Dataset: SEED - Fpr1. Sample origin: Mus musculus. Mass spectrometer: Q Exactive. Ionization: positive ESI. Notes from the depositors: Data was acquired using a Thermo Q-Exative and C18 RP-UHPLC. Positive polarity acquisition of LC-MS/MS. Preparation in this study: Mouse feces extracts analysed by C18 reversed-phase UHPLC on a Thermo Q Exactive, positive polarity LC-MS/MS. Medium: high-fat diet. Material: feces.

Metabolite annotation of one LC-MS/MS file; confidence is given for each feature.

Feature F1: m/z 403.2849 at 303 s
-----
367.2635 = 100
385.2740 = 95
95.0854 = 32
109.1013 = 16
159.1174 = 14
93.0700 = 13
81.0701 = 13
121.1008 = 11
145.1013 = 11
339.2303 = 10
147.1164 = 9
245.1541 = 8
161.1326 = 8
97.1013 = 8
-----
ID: Ion formula probably C25H39O4+. Class: Steroids and steroid derivatives. Estimated probability 0.89.
Peak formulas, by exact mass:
  81.0701 C6H9+
  93.0700 C7H9+
  95.0854 C7H11+
  97.1013 C7H13+
  109.1013 C8H13+
  121.1008 C9H13+
  145.1013 C11H13+
  147.1164 C11H15+
  159.1174 C12H15+
  161.1326 C12H17+
  245.1541 C16H21O2+
  367.2635 C25H35O2+ (loss of 2 H2O)
  385.2740 C25H37O3+ (loss of H2O)

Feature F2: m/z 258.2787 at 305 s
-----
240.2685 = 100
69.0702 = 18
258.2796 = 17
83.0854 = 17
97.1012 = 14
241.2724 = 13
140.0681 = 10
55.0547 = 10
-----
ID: Likely formula C16H35NO ([M+H]+, ion C16H36NO+). Estimated probability 0.98.
Peak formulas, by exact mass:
  55.0547 C4H7+
  69.0702 C5H9+
  83.0854 C6H11+
  97.1012 C7H13+
  240.2685 C16H34N+ (loss of H2O)
  258.2796 C16H36NO+ precursor
Possible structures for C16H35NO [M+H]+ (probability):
  1-aminohexadecan-2-ol, CCCCCCCCCCCCCCC(O)CN 0.22
  CCCCCCCCCCCCC(O)CCCN (in silico) 0.03
  something else 0.75

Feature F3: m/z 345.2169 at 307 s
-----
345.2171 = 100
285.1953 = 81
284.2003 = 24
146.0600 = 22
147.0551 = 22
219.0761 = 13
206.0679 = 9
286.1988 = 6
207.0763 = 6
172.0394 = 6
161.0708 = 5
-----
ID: Likely formula C20H28N2O3 ([M+H]+, ion C20H29N2O3+). Estimated probability 0.85.
Peak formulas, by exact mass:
  146.0600 C9H8NO+
  147.0551 C8H7N2O+
  161.0708 C9H9N2O+
  172.0394 C10H6NO2+
  206.0679 C10H10N2O3+•
  207.0763 C10H11N2O3+
  219.0761 C11H11N2O3+
  284.2003 C19H26NO+ (loss of CH3NO2)
  285.1953 C18H25N2O+ (loss of C2H4O2)
  345.2171 C20H29N2O3+ precursor

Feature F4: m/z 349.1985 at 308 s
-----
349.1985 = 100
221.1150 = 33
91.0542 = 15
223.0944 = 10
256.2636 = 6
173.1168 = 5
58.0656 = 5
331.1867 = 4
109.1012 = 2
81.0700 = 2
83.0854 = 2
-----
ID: Likely formula C18H30O5 ([M+Na]+, ion C18H30NaO5+). Estimated probability 0.97.
Peak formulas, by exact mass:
  81.0700 C6H9+
  83.0854 C6H11+
  91.0542 C7H7+
  109.1012 C8H13+
  173.1168 C9H17O3+
  221.1150 C11H18NaO3+
  223.0944 C10H16NaO4+
  331.1867 C18H28NaO4+ (loss of H2O)
  349.1985 C18H30NaO5+ precursor

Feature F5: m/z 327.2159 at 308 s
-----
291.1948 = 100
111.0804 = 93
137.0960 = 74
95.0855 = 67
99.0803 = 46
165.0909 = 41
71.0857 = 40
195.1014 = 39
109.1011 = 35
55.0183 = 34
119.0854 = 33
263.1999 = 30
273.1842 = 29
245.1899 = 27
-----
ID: Ion formula C18H31O5+; adduct and structure open. Estimated probability 1.00.
Peak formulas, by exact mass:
  55.0183 C3H3O+
  71.0857 C5H11+
  95.0855 C7H11+
  99.0803 C6H11O+
  109.1011 C8H13+
  111.0804 C7H11O+
  119.0854 C9H11+
  137.0960 C9H13O+
  165.0909 C10H13O2+
  195.1014 C11H15O3+
  245.1899 C17H25O+ (loss of CH6O4)
  263.1999 C17H27O2+ (loss of CH2O2 + H2O)
  273.1842 C18H25O2+ (loss of 3 H2O)
  291.1948 C18H27O3+ (loss of 2 H2O)

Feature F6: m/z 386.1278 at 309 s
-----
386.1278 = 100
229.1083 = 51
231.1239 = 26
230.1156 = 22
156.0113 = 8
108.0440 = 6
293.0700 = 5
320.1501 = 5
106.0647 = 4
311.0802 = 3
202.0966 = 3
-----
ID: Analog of Sulfapyrazole (Cc1cc(NS(=O)(=O)c2ccc(N)cc2)n(-c2ccccc2)n1); mass difference +57.0215, +C2H3NO. 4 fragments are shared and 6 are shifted. So [M+H]+ of C18H19N5O3S. The scaffold is a hypothesis.
Peak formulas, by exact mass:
  106.0647 C7H8N+
  108.0440 C6H6NO+
  156.0113 C6H6NO2S+
  202.0966 C11H12N3O+
  229.1083 C12H13N4O+
  230.1156 C12H14N4O+•
  231.1239 C12H15N4O+
  293.0700 C12H13N4O3S+ (loss of C6H7N)
  386.1278 C18H20N5O3S+ precursor

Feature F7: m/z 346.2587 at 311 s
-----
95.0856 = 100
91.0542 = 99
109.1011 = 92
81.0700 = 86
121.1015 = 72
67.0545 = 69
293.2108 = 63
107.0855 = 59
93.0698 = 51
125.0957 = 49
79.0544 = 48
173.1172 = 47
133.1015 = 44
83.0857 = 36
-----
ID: Ion formula C18H36NO5+; adduct and structure open. Estimated probability 1.00.
Peak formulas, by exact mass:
  67.0545 C5H7+
  79.0544 C6H7+
  81.0700 C6H9+
  83.0857 C6H11+
  91.0542 C7H7+
  93.0698 C7H9+
  95.0856 C7H11+
  107.0855 C8H11+
  109.1011 C8H13+
  121.1015 C9H13+
  125.0957 C8H13O+
  133.1015 C10H13+
  173.1172 C9H17O3+
  293.2108 C18H29O3+ (loss of 2 H2O + NH3)

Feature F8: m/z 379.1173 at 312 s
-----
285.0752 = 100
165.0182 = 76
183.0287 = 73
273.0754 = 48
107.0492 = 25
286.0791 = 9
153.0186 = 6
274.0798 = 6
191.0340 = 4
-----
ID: Ion formula C22H19O6+; adduct and structure open. Class: Diarylheptanoids. Estimated probability 1.00.
Peak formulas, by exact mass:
  107.0492 C7H7O+
  153.0186 C7H5O4+
  165.0182 C8H5O4+
  183.0287 C8H7O5+
  191.0340 C10H7O4+
  273.0754 C15H13O5+
  285.0752 C16H13O5+ (loss of C6H6O)

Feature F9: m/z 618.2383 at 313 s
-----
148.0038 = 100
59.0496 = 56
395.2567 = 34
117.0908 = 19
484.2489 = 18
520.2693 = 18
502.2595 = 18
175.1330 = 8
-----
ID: Likely formula C26H45NO10S2 ([M+Na]+, ion C26H45NNaO10S2+). Class: Steroids and steroid derivatives. Estimated probability 0.98.
Peak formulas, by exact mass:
  59.0496 C3H7O+
  117.0908 C6H13O2+
  175.1330 C9H19O3+
  484.2489 C25H40O7S+•
  502.2595 C25H42O8S+•
  520.2693 C26H43NNaO6S+ (loss of H2O4S)

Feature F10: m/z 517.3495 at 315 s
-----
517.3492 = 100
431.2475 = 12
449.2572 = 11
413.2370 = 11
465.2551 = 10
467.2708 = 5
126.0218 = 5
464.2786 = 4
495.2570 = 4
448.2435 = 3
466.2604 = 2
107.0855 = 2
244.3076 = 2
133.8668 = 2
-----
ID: Unknown.

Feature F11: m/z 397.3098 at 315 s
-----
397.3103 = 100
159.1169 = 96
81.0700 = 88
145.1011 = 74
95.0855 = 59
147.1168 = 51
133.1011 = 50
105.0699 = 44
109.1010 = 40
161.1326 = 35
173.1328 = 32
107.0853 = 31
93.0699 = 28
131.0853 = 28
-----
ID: Ion formula C27H41O2+; adduct and structure open. Class: Steroids and steroid derivatives. Estimated probability 1.00.
Peak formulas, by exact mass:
  81.0700 C6H9+
  93.0699 C7H9+
  95.0855 C7H11+
  105.0699 C8H9+
  107.0853 C8H11+
  109.1010 C8H13+
  131.0853 C10H11+
  133.1011 C10H13+
  145.1011 C11H13+
  147.1168 C11H15+
  159.1169 C12H15+
  161.1326 C12H17+
  173.1328 C13H17+
  397.3103 C27H41O2+ precursor
Possible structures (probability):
  3beta,7alpha-Dihydroxy-5-cholestenoate, CC(CCCC(C)C1CCC2C3C(O)C=C4CC(O)CCC4(C)C3CCC12C)C(=O)O as [M+H-2H2O]+ 0.22
  CC(CCCC(C)C1CCC2C3C=CC4=CC(O)CCC4(C)C3CCC12C)C(=O)O as [M+H-H2O]+ 0.04
  3beta,4beta-dihydroxycholest-5-en-26-oate, CC(CCCC(C)C1CCC2C3CC=C4C(O)C(O)CCC4(C)C3CCC12C)C(=O)O as [M+H-2H2O]+ 0.04
  something else 0.70

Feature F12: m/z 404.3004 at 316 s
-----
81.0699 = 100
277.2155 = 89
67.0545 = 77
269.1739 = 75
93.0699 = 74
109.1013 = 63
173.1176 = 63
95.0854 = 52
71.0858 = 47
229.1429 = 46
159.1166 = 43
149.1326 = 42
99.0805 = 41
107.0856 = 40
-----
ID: Likely formula C21H38O6 ([M+NH4]+, ion C21H42NO6+). Estimated probability 0.96.
Peak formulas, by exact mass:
  67.0545 C5H7+
  71.0858 C5H11+
  81.0699 C6H9+
  93.0699 C7H9+
  95.0854 C7H11+
  99.0805 C6H11O+
  107.0856 C8H11+
  109.1013 C8H13+
  149.1326 C11H17+
  159.1166 C12H15+
  173.1176 C9H17O3+
  229.1429 C12H21O4+
  277.2155 C18H29O2+

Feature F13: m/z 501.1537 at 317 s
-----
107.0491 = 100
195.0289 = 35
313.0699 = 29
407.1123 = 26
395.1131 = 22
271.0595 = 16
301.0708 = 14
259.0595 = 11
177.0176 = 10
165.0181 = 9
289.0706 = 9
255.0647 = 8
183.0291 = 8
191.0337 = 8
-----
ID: Likely formula C29H24O8 ([M+H]+, ion C29H25O8+). Class: Diarylheptanoids. Estimated probability 0.97.
Peak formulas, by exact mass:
  107.0491 C7H7O+
  165.0181 C8H5O4+
  177.0176 C9H5O4+
  183.0291 C8H7O5+
  191.0337 C10H7O4+
  195.0289 C9H7O5+
  255.0647 C15H11O4+
  259.0595 C14H11O5+
  271.0595 C15H11O5+
  289.0706 C15H13O6+
  301.0708 C16H13O6+
  313.0699 C17H13O6+
  395.1131 C22H19O7+
  407.1123 C23H19O7+ (loss of C6H6O)
Possible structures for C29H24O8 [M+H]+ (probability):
  gericudranin D, O=C1c2c(O)c(Cc3ccc(O)cc3)c(O)c(Cc3ccc(O)cc3)c2OC(c2ccc(O)cc2)C1O 0.13
  something else 0.87

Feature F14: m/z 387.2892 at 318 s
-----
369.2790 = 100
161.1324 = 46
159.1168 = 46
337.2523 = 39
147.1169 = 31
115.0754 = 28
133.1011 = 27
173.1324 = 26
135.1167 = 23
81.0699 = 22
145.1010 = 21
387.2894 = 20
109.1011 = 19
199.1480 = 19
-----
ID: Ion formula C25H39O3+; adduct and structure open. Class: Steroids and steroid derivatives. Estimated probability 1.00.
Peak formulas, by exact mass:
  81.0699 C6H9+
  109.1011 C8H13+
  115.0754 C6H11O2+
  133.1011 C10H13+
  135.1167 C10H15+
  145.1010 C11H13+
  147.1169 C11H15+
  159.1168 C12H15+
  161.1324 C12H17+
  173.1324 C13H17+
  199.1480 C15H19+
  337.2523 C24H33O+ (loss of CH6O2)
  369.2790 C25H37O2+ (loss of H2O)
  387.2894 C25H39O3+ precursor

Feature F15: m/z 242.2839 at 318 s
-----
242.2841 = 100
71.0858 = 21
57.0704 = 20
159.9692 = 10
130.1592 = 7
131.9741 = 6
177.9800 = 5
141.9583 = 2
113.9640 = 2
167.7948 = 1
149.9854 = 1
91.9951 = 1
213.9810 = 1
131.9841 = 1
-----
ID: Ion formula C16H36N+; adduct and structure open. Class: Organonitrogen compounds. Estimated probability 1.00.
Peak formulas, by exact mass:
  57.0704 C4H9+
  71.0858 C5H11+
  130.1592 C8H20N+
  242.2841 C16H36N+ precursor

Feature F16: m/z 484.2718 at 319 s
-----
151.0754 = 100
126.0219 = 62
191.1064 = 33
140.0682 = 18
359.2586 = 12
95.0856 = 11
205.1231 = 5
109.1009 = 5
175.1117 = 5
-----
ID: Likely formula C25H41NO6S ([M+H]+, ion C25H42NO6S+). Class: Prenol lipids. Estimated probability 0.97.
Peak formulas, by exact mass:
  95.0856 C7H11+
  109.1009 C8H13+
  126.0219 C2H8NO3S+
  151.0754 C9H11O2+
  175.1117 C12H15O+
  191.1064 C12H15O2+
  205.1231 C13H17O2+
  359.2586 C23H35O3+
Possible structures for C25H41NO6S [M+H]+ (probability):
  Cc1c(O)cc2c(c1C)OC(C)(CCCC(C)CCCC(C)C(=O)NCCS(=O)(=O)O)CC2 (in silico) 0.20
  something else 0.80

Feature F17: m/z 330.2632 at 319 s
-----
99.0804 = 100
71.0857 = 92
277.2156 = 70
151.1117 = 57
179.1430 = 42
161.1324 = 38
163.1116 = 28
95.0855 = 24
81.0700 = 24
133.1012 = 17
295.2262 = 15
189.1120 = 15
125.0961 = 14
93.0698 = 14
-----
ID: Ion formula C18H36NO4+; adduct and structure open. Estimated probability 0.99.
Peak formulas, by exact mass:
  71.0857 C5H11+
  81.0700 C6H9+
  93.0698 C7H9+
  95.0855 C7H11+
  99.0804 C6H11O+
  125.0961 C8H13O+
  133.1012 C10H13+
  151.1117 C10H15O+
  161.1324 C12H17+
  163.1116 C11H15O+
  179.1430 C12H19O+
  189.1120 C9H17O4+
  277.2156 C18H29O2+ (loss of 2 H2O + NH3)
  295.2262 C18H31O3+ (loss of H2O + NH3)

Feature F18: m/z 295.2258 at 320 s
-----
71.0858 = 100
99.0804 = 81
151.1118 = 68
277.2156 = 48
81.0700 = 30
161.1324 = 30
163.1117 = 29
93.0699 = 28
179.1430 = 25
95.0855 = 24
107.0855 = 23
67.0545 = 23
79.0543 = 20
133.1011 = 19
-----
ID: Ion formula C18H31O3+; adduct and structure open. Estimated probability 1.00.
Peak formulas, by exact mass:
  67.0545 C5H7+
  71.0858 C5H11+
  79.0543 C6H7+
  81.0700 C6H9+
  93.0699 C7H9+
  95.0855 C7H11+
  99.0804 C6H11O+
  107.0855 C8H11+
  133.1011 C10H13+
  151.1118 C10H15O+
  161.1324 C12H17+
  163.1117 C11H15O+
  179.1430 C12H19O+
  277.2156 C18H29O2+ (loss of H2O)

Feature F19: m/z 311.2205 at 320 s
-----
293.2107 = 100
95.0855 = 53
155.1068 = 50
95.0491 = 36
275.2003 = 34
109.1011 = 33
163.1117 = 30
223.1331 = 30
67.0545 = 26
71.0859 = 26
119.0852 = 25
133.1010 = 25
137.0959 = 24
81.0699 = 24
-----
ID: Ion formula C18H31O4+; adduct and structure open. Estimated probability 1.00.
Peak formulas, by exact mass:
  67.0545 C5H7+
  71.0859 C5H11+
  81.0699 C6H9+
  95.0491 C6H7O+
  95.0855 C7H11+
  109.1011 C8H13+
  119.0852 C9H11+
  133.1010 C10H13+
  137.0959 C9H13O+
  155.1068 C9H15O2+
  163.1117 C11H15O+
  223.1331 C13H19O3+ (loss of C5H12O)
  275.2003 C18H27O2+ (loss of 2 H2O)
  293.2107 C18H29O3+ (loss of H2O)

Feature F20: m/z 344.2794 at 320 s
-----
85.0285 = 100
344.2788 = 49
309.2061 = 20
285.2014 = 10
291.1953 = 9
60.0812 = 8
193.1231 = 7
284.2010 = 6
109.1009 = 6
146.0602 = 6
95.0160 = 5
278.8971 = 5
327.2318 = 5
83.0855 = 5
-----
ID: Ion formula C19H38NO4+; adduct and structure open. Class: Fatty Acyls. Estimated probability 0.99.
Peak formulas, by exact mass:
  60.0812 C3H10N+
  83.0855 C6H11+
  85.0285 C4H5O2+
  109.1009 C8H13+
  344.2788 C19H38NO4+ precursor

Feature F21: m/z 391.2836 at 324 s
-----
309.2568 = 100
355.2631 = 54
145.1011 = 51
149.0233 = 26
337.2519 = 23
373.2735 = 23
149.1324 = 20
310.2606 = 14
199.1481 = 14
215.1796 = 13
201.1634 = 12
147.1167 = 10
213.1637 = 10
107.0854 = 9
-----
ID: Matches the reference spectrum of 12-Ketolithocholic acid. Formula C24H38O4, ion [M+H]+, structure C12CCC3CC(O)CCC3(C)C1CC(=O)C1(C)C(C(C)CCC(=O)O)CCC21. Belongs to Lipids and lipid-like molecules / Steroids and steroid derivatives.
Peak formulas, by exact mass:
  107.0854 C8H11+
  145.1011 C11H13+
  147.1167 C11H15+
  149.1324 C11H17+
  199.1481 C15H19+
  201.1634 C15H21+
  213.1637 C16H21+
  215.1796 C16H23+
  309.2568 C23H33+ (loss of CH6O4)
  337.2519 C24H33O+ (loss of 3 H2O)
  355.2631 C24H35O2+ (loss of 2 H2O)
  373.2735 C24H37O3+ (loss of H2O)

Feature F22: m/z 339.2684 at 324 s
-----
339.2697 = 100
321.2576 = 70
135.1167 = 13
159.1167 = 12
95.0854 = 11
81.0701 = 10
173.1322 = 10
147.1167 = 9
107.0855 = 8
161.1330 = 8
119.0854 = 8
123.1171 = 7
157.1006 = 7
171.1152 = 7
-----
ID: Ion formula probably C24H35O+. Estimated probability 0.80.
Peak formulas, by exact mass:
  81.0701 C6H9+
  95.0854 C7H11+
  107.0855 C8H11+
  119.0854 C9H11+
  123.1171 C9H15+
  135.1167 C10H15+
  147.1167 C11H15+
  157.1006 C12H13+
  159.1167 C12H15+
  161.1330 C12H17+
  173.1322 C13H17+
  321.2576 C24H33+ (loss of H2O)
  339.2697 C24H35O+ precursor

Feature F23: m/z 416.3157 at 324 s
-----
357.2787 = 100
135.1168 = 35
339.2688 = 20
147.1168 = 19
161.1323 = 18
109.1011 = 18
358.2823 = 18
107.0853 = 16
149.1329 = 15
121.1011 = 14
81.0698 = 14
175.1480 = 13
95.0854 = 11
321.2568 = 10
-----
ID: Ion formula C26H42NO3+; adduct and structure open. Class: Steroids and steroid derivatives. Estimated probability 0.96.
Peak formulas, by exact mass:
  81.0698 C6H9+
  95.0854 C7H11+
  107.0853 C8H11+
  109.1011 C8H13+
  121.1011 C9H13+
  135.1168 C10H15+
  147.1168 C11H15+
  149.1329 C11H17+
  161.1323 C12H17+
  175.1480 C13H19+
  321.2568 C24H33+ (loss of C2H9NO3)
  339.2688 C24H35O+ (loss of C2H7NO2)
  357.2787 C24H37O2+ (loss of C2H5NO)

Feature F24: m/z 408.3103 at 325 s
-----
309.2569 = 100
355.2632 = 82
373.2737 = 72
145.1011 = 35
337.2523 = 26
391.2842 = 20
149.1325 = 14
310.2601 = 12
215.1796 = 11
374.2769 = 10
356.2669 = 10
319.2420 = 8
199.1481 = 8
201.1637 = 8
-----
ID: Level 3: C24H38O4 | [M+NH4]+ | 12-Ketolithocholic acid or isomer | OC1CCC2(C)C(CCC3C2CC(=O)C2(C)C(C(C)CCC(=O)O)CCC32)C1. Belongs to Lipids and lipid-like molecules / Steroids and steroid derivatives.
Peak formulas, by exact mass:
  145.1011 C11H13+
  149.1325 C11H17+
  199.1481 C15H19+
  201.1637 C15H21+
  215.1796 C16H23+
  309.2569 C23H33+ (loss of CH9NO4)
  337.2523 C24H33O+ (loss of H9NO3)
  355.2632 C24H35O2+ (loss of 2 H2O + NH3)
  373.2737 C24H37O3+ (loss of H2O + NH3)
  391.2842 C24H39O4+ (loss of NH3)

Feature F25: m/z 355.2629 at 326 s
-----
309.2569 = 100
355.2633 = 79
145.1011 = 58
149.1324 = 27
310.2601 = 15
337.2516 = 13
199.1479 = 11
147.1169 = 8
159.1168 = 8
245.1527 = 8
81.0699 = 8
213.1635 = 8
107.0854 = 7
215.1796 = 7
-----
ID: Ion formula C24H35O2+; adduct and structure open. Class: Steroids and steroid derivatives. Estimated probability 1.00.
Peak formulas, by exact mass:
  81.0699 C6H9+
  107.0854 C8H11+
  145.1011 C11H13+
  147.1169 C11H15+
  149.1324 C11H17+
  159.1168 C12H15+
  199.1479 C15H19+
  213.1635 C16H21+
  215.1796 C16H23+
  245.1527 C16H21O2+
  309.2569 C23H33+ (loss of CH2O2)
  337.2516 C24H33O+ (loss of H2O)
  355.2633 C24H35O2+ precursor

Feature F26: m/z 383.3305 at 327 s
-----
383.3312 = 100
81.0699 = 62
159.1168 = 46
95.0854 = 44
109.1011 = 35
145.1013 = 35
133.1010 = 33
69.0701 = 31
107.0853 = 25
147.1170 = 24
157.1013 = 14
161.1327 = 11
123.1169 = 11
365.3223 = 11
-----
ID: Ion formula C27H43O+; adduct and structure open. Class: Steroids and steroid derivatives. Estimated probability 1.00.
Peak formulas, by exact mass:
  69.0701 C5H9+
  81.0699 C6H9+
  95.0854 C7H11+
  107.0853 C8H11+
  109.1011 C8H13+
  123.1169 C9H15+
  133.1010 C10H13+
  145.1013 C11H13+
  147.1170 C11H15+
  157.1013 C12H13+
  159.1168 C12H15+
  161.1327 C12H17+
  383.3312 C27H43O+ precursor

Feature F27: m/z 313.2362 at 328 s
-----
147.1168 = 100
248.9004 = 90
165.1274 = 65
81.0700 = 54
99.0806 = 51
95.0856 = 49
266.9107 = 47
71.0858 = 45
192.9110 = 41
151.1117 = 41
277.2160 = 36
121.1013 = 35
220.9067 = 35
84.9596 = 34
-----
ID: Ion formula C18H33O4+; adduct and structure open. Estimated probability 1.00.
Peak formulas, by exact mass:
  71.0858 C5H11+
  81.0700 C6H9+
  95.0856 C7H11+
  99.0806 C6H11O+
  121.1013 C9H13+
  147.1168 C11H15+
  151.1117 C10H15O+
  165.1274 C11H17O+
  277.2160 C18H29O2+ (loss of 2 H2O)

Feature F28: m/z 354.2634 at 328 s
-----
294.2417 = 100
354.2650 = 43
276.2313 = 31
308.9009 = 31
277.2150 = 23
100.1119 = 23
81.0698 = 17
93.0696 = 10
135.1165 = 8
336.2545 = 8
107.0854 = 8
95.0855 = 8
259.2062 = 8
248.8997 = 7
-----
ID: Ion formula C20H36NO4+; adduct and structure open. Estimated probability 0.99.
Peak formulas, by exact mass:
  81.0698 C6H9+
  93.0696 C7H9+
  95.0855 C7H11+
  100.1119 C6H14N+
  107.0854 C8H11+
  135.1165 C10H15+
  259.2062 C18H27O+ (loss of C2H9NO3)
  276.2313 C18H30NO+ (loss of C2H6O3)
  294.2417 C18H32NO2+ (loss of C2H4O2)
  336.2545 C20H34NO3+ (loss of H2O)
  354.2650 C20H36NO4+ precursor

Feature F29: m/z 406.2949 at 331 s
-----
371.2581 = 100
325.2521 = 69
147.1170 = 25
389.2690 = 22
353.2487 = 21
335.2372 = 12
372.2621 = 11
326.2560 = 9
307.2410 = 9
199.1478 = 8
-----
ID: Ion formula C24H40NO4+; adduct and structure open. Class: Steroids and steroid derivatives. Estimated probability 1.00.
Peak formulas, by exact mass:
  147.1170 C11H15+
  199.1478 C15H19+
  307.2410 C23H31+ (loss of CH9NO4)
  325.2521 C23H33O+ (loss of CH7NO3)
  335.2372 C24H31O+ (loss of H9NO3)
  353.2487 C24H33O2+ (loss of 2 H2O + NH3)
  371.2581 C24H35O3+ (loss of H2O + NH3)
  389.2690 C24H37O4+ (loss of NH3)

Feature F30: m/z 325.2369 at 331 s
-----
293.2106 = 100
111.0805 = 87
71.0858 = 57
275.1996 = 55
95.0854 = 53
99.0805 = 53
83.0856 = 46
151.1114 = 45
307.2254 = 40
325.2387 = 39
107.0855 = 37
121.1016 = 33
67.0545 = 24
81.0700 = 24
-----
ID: Ion formula C19H33O4+; adduct and structure open. Estimated probability 0.99.
Peak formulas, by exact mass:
  67.0545 C5H7+
  71.0858 C5H11+
  81.0700 C6H9+
  83.0856 C6H11+
  95.0854 C7H11+
  99.0805 C6H11O+
  107.0855 C8H11+
  111.0805 C7H11O+
  121.1016 C9H13+
  151.1114 C10H15O+
  275.1996 C18H27O2+ (loss of CH6O2)
  293.2106 C18H29O3+ (loss of CH4O)
  325.2387 C19H33O4+ precursor

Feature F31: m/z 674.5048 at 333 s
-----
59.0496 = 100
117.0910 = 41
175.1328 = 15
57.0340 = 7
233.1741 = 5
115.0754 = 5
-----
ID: Best structure, with high confidence: PPG (11), CC(O)COC(C)COC(C)COC(C)COC(C)COC(C)COC(C)COC(C)COC(C)COC(C)COC(C)CO (C33H68O12, [M+NH4]+). Class: Organooxygen compounds. Estimated probability 0.94.
Peak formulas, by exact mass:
  57.0340 C3H5O+
  59.0496 C3H7O+
  115.0754 C6H11O2+
  117.0910 C6H13O2+
  175.1328 C9H19O3+
  233.1741 C12H25O4+
Possible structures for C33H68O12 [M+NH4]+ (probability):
  PPG (11), CC(O)COC(C)COC(C)COC(C)COC(C)COC(C)COC(C)COC(C)COC(C)COC(C)COC(C)CO 0.94
  something else 0.06

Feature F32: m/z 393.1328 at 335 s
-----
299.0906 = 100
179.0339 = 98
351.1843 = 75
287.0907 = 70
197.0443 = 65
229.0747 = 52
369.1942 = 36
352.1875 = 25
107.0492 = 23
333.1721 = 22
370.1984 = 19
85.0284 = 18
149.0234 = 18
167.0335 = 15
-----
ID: Likely formula C23H20O6 ([M+H]+, ion C23H21O6+). Class: Diarylheptanoids. Estimated probability 0.98.
Peak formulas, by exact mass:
  85.0284 C4H5O2+
  107.0492 C7H7O+
  149.0234 C8H5O3+
  167.0335 C8H7O4+
  179.0339 C9H7O4+
  197.0443 C9H9O5+
  287.0907 C16H15O5+
  299.0906 C17H15O5+ (loss of C6H6O)
Possible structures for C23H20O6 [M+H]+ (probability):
  Methylphelligrin B, COc1cc(O)c2c(c1Cc1ccccc1O)OC(c1ccc(O)cc1)CC2=O 0.07
  methylphelligrin A, COc1cc2c(c(O)c1Cc1ccccc1O)C(=O)CC(c1ccc(O)cc1)O2 0.07
  COc1cc(O)c(Cc2ccccc2O)c(O)c1C(=O)C=Cc1ccc(O)cc1 0.07
  COc1cc(O)c(Cc2ccccc2O)c2c1C(=O)CC(c1ccc(O)cc1)O2 (in silico) 0.05
  something else 0.74

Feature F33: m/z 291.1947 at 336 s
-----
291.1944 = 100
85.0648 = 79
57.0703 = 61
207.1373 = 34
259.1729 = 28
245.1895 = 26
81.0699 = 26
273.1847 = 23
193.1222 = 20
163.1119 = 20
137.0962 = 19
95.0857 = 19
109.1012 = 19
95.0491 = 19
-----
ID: Ion formula C18H27O3+; adduct and structure open. Estimated probability 0.99.
Peak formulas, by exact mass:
  57.0703 C4H9+
  81.0699 C6H9+
  85.0648 C5H9O+
  95.0491 C6H7O+
  95.0857 C7H11+
  109.1012 C8H13+
  137.0962 C9H13O+
  163.1119 C11H15O+
  193.1222 C12H17O2+ (loss of C6H10O)
  207.1373 C13H19O2+ (loss of C5H8O)
  245.1895 C17H25O+ (loss of CH2O2)
  273.1847 C18H25O2+ (loss of H2O)
  291.1944 C18H27O3+ precursor
